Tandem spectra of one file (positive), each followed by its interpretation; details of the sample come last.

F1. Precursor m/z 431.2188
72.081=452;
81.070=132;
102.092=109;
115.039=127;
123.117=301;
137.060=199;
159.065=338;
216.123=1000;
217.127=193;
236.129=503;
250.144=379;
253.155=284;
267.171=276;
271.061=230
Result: Likely formula C23H30N2O6 ([M+H]+, ion C23H31N2O6+). Class: Phenols. Observed at 2.7 min.
Possible structures for C23H30N2O6 [M+H]+ (probability): COc1cc(CCC(=O)NCCCCNC(=O)CCc2ccc(O)c(O)c2)ccc1O (in silico) 18%; not listed 82%

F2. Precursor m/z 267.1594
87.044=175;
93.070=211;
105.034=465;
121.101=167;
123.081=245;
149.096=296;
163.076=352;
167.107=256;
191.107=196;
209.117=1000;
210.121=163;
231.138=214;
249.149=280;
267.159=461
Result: Ion formula C15H23O4+; adduct and structure open. Observed at 2.8 min.

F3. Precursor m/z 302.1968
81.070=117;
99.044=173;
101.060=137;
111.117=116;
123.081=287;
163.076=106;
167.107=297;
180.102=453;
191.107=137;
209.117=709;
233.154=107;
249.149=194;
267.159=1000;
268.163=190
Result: Likely formula C15H24O5 ([M+NH4]+, ion C15H28NO5+). Observed at 2.8 min.

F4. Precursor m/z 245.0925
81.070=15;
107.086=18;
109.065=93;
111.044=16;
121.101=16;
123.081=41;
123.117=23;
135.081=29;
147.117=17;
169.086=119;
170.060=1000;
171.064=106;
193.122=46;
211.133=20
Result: Likely formula C13H12N2O3 ([M+H]+, ion C13H13N2O3+). Class: Carboxylic acids and derivatives. Observed at 2.9 min.
Possible structures for C13H12N2O3 [M+H]+ (probability): Indolyl-3-acryloylglycine, O=C(O)CNC(=O)C=Cc1c[nH]c2ccccc12 18%; 2-[3-(1H-indol-2-yl)prop-2-enoylamino]acetic acid, O=C(O)CNC(=O)C=Cc1cc2ccccc2[nH]1 17%; not listed 65%

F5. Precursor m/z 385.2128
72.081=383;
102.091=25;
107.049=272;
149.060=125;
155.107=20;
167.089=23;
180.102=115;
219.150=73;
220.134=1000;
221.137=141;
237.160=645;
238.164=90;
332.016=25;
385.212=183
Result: Ion formula C22H29N2O4+; adduct and structure open. Observed at 2.9 min.

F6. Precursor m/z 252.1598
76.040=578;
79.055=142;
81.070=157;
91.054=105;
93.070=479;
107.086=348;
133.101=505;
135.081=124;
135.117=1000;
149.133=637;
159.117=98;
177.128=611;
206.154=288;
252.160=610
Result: Ion formula C14H22NO3+; adduct and structure open. Class: Carboxylic acids and derivatives. Observed at 2.9 min.

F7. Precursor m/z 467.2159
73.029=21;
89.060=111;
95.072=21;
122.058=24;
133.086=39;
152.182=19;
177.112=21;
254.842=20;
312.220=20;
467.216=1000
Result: Likely formula C24H32N2O6 ([M+Na]+, ion C24H32N2NaO6+). Another ion of the same compound would help confirm this. Observed at 2.9 min.

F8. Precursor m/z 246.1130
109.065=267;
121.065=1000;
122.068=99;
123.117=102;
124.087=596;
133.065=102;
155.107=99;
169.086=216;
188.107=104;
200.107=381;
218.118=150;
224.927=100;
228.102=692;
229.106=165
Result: Ion formula C14H16NO3+; adduct and structure open. Observed at 3.0 min.

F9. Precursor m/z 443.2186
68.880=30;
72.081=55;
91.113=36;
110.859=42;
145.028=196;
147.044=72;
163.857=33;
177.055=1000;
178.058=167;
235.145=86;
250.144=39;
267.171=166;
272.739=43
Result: Ion formula C24H31N2O6+; adduct and structure open. Class: Cinnamic acids and derivatives. Observed at 3.1 min.

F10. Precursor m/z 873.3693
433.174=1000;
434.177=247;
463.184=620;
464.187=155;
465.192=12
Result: No annotation. Observed at 3.2 min.

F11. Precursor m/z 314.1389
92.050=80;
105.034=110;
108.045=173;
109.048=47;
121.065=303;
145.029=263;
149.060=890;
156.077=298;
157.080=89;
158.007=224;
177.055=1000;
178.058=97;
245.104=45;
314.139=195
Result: Ion formula C18H20NO4+; adduct and structure open. Observed at 3.2 min.

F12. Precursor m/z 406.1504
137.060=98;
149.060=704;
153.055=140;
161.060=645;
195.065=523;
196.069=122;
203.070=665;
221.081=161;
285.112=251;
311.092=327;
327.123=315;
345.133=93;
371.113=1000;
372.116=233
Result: Ion formula C20H24NO8+; adduct and structure open. Observed at 3.3 min.

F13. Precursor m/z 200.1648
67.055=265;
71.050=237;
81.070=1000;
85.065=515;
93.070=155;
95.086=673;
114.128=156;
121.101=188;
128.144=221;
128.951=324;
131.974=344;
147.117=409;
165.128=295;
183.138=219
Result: Ion formula C11H22NO2+; adduct and structure open. Observed at 3.3 min.

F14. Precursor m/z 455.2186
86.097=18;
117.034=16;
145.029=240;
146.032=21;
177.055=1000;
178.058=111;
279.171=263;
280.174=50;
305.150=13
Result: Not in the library, but it fragments like Diferuloyl putrescine (COc1cc(C=CC(=O)NCCCCNC(=O)C=Cc2ccc(O)c(OC)c2)ccc1O) offset by +14.0157 = +CH2. Likely C25H30N2O6, observed as [M+H]+. Suggests one more CH2 (methylated form or homolog). The link is tentative. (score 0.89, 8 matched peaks). Observed at 3.3 min.

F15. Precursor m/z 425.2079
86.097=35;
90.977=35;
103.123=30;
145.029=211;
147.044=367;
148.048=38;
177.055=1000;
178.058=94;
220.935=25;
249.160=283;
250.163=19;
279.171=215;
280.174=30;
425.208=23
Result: Likely formula C24H28N2O5 ([M+H]+, ion C24H29N2O5+). Class: Cinnamic acids and derivatives. Observed at 3.3 min.
Possible structures for C24H28N2O5 [M+H]+ (probability): COc1cc(C=CC(=O)NCCCCCNC(=O)C=Cc2ccc(O)cc2)ccc1O (in silico) 22%; not listed 78%

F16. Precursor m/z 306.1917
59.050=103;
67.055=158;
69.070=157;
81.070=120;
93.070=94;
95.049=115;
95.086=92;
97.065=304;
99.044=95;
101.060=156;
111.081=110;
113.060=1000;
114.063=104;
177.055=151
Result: Likely formula C14H24O6 ([M+NH4]+, ion C14H28NO6+). Observed at 3.4 min.

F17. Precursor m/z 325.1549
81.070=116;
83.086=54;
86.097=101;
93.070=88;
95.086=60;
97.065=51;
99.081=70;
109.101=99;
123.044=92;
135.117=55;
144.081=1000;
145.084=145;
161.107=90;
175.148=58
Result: Likely formula C19H20N2O3 ([M+H]+, ion C19H21N2O3+). Class: Indoles and derivatives. Observed at 3.4 min.
Possible structures for C19H20N2O3 [M+H]+ (probability): O=C(CCc1ccc(O)c(O)c1)NCCc1c[nH]c2ccccc12 (in silico) 19%; O=C(CCc1ccc(O)c(O)c1)NCCc1cc2ccccc2[nH]1 4%; not listed 77%

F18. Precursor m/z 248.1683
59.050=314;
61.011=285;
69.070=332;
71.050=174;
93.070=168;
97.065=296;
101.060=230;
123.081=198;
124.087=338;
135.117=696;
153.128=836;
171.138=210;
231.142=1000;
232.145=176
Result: Ion formula C12H26NO2S+; adduct and structure open. Another ion of the same compound would help confirm this. Observed at 3.5 min.

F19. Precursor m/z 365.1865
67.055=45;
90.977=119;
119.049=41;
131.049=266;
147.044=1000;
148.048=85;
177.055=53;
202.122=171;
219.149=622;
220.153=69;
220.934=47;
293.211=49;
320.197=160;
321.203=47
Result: Likely formula C22H24N2O3 ([M+H]+, ion C22H25N2O3+). Class: Cinnamic acids and derivatives. Observed at 3.6 min.
Possible structures for C22H24N2O3 [M+H]+ (probability): O=C(C=Cc1ccccc1)NCCCCNC(=O)C=Cc1ccc(O)cc1 (in silico) 20%; not listed 80%

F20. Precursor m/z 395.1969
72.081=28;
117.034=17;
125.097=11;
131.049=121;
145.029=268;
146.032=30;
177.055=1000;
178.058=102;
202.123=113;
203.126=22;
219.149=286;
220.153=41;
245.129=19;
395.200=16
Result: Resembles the [M+H]+ spectrum of Diferuloyl putrescine (COc1cc(C=CC(=O)NCCCCNC(=O)C=Cc2ccc(O)c(OC)c2)ccc1O, m/z 441.2020); the precursor differs by -CH2O2. That gives C23H26N2O4 ([M+H]+). Treat the relationship as a lead only. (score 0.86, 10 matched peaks). Observed at 3.7 min.

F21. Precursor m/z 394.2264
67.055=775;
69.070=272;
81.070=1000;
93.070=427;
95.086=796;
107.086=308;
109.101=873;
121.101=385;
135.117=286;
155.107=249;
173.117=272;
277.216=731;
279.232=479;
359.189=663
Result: Likely formula C18H32O6S ([M+NH4]+, ion C18H36NO6S+). Class: Fatty Acyls. Observed at 3.8 min.

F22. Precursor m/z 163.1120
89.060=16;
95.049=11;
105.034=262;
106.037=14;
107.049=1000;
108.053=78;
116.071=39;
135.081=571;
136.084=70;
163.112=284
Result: Ion formula C11H15O+; adduct and structure open. Observed at 3.8 min.
Possible structures for C11H16O2 [M+H-H2O]+ (probability): 1-(4-ethoxyphenyl)propan-1-ol, CCOc1ccc(C(O)CC)cc1 18%; not listed 82%

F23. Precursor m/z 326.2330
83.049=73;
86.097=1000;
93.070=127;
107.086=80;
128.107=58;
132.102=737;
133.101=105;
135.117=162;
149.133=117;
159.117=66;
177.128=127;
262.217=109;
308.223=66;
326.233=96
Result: Likely formula C18H31NO4 ([M+H]+, ion C18H32NO4+). Class: Carboxylic acids and derivatives. Observed at 3.8 min.
Possible structures for C18H31NO4 [M+H]+ (probability): N-<9,10-dihydrojasmonoyl>-(S)-isoleucine, CCCCCC1C(=O)CCC1CC(=O)NC(C(=O)O)C(C)CC 21%; not listed 79%

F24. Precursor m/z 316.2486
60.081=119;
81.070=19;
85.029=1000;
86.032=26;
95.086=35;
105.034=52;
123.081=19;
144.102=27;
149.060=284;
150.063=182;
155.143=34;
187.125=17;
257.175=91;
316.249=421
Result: CAR 10:0, C17H33NO4, [M+H]+; acylcarnitine by its class-specific fragments. The spectrum gives chain length, not branching or attachment site. Observed at 3.9 min.

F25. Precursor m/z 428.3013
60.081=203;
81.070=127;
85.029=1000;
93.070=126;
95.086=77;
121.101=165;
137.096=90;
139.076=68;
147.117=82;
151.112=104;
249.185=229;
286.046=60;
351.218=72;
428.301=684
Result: Fragments are those of a acylcarnitine. Mass fits CAR 16:2;O2, C23H41NO6, as [M+H]+. The places of the oxygens and of any double bond are not determined. Observed at 3.9 min.

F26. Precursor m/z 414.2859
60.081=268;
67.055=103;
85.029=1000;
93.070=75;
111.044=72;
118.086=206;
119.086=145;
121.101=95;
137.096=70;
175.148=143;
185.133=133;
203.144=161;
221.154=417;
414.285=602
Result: Lipid: CAR 15:2;O2 (C22H39NO6, [M+H]+). The places of the oxygens and of any double bond are not determined. Observed at 4.0 min.

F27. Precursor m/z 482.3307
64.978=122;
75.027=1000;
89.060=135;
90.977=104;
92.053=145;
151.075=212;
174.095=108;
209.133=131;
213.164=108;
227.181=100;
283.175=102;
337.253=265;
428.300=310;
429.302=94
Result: Likely formula C27H47NO4S ([M+H]+, ion C27H48NO4S+). Class: Steroids and steroid derivatives. Observed at 4.2 min.
Possible structures for C27H47NO4S [M+H]+ (probability): CSCCNC(=O)CCC(C)C1CCC2C3C(O)CC4CC(O)CCC4(C)C3CC(O)C12C 52%; CSCCNC(=O)CCC(C)C1CCC2C3C(O)C(O)C4CC(O)CCC4(C)C3CCC12C 23%; not listed 25%

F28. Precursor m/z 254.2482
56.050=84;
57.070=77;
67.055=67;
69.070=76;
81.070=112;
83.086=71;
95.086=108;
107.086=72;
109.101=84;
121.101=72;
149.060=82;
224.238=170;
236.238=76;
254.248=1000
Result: Ion formula C16H32NO+; adduct and structure open. Observed at 4.3 min.

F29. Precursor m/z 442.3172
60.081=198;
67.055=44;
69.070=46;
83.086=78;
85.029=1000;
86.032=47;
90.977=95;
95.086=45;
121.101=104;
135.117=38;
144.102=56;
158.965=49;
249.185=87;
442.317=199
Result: Fragments are those of a acylcarnitine. Mass fits CAR 17:2;O2, C24H43NO6, as [M+H]+. Observed at 4.3 min.

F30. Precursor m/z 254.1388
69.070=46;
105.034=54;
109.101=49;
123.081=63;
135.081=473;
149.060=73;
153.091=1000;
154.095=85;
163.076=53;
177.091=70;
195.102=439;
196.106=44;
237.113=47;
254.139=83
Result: Likely formula C13H16O4 ([M+NH4]+, ion C13H20NO4+). Class: Phenol esters. Observed at 4.3 min.

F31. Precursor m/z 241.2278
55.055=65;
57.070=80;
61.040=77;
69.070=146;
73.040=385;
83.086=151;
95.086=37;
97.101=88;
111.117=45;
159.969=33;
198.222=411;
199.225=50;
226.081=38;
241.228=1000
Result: Likely formula C14H28N2O ([M+H]+, ion C14H29N2O+). Observed at 4.3 min.
Possible structures for C14H28N2O [M+H]+ (probability): 5,5-dipentyl-1,3-diazinan-2-one, CCCCCC1(CCCCC)CNC(=O)NC1 8%; 4-undecylimidazolidin-2-one, CCCCCCCCCCCC1CNC(=O)N1 8%; not listed 84%

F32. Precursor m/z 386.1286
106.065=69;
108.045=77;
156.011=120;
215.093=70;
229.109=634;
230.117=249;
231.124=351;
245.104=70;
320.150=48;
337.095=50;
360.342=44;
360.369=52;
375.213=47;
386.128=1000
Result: Likely formula C18H19N5O3S ([M+H]+, ion C18H20N5O3S+). Class: Benzene and substituted derivatives. Observed at 4.4 min.
Possible structures for C18H19N5O3S [M+H]+ (probability): Nc1ccc(S(=O)(=O)Nc2nc3ccccc3nc2N2CCOCC2)cc1 11%; not listed 89%

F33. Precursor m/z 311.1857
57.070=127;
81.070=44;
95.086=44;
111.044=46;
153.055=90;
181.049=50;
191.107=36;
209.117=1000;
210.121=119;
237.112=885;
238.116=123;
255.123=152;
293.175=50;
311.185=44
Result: Ion formula C17H27O5+; adduct and structure open. Observed at 4.4 min.

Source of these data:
Organism or sample type: Mus musculus
Mass spectrometer: Q Exactive
Sample: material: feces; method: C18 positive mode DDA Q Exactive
Dataset: Maternal Infant Mouse Antibiotics
Keywords: antibiotics, milk
